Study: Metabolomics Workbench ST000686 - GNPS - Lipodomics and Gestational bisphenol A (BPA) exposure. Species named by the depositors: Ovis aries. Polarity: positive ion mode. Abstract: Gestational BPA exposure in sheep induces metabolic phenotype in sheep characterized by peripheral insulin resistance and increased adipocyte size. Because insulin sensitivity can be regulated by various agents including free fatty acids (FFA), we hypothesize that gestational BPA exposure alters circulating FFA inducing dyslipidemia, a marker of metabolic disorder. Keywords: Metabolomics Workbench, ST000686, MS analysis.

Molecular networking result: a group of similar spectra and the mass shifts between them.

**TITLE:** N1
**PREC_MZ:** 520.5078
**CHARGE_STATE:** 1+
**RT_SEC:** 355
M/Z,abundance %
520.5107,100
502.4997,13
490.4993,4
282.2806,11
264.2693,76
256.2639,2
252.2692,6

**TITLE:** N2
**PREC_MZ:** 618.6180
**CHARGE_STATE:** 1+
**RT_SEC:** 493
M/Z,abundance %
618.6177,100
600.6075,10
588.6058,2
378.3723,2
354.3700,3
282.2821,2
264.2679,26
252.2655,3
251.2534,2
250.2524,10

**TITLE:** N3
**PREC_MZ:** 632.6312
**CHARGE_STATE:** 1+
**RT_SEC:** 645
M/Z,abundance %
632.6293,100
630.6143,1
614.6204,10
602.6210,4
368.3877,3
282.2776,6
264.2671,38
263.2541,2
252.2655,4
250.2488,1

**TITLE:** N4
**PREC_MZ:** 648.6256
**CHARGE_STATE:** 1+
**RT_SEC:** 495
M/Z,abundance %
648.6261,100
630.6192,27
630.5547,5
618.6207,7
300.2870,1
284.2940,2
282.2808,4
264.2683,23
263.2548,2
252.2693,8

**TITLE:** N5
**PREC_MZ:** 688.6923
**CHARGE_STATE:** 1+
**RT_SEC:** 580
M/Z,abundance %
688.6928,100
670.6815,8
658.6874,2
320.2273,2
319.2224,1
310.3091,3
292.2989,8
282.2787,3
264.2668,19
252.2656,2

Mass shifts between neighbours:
N3 vs N1: delta m/z 112.1235, +C8H16
N4 vs N3: delta m/z 15.9944, +O
N3 vs N2: delta m/z 14.0132, +CH2
N5 vs N3: delta m/z 56.0611, +C4H8

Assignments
N3: Fragment formulas: 614.6204 C42H80NO+, 282.2776 C18H36NO+, 264.2671 C18H34N+. Cer 18:1;O2/24:0, C42H83NO3, [M+H-H2O]+; ceramide by its class-specific fragments.
N1: The ion is C34H66NO2+. Class: Sphingolipids.
N4: Main product ions: 630.6192 C42H80NO2+, 264.2683 C18H34N+, 252.2693 C17H34N+. Likely formula C42H81NO3 ([M+H]+, ion C42H82NO3+). Class: Sphingolipids.
N2: The ion is C41H80NO2+. Class: Sphingolipids.
N5: Level 3: Cer 46:1;O2 | C46H91NO3 | [M+H-H2O]+. Sum composition; the individual chains are not resolved.
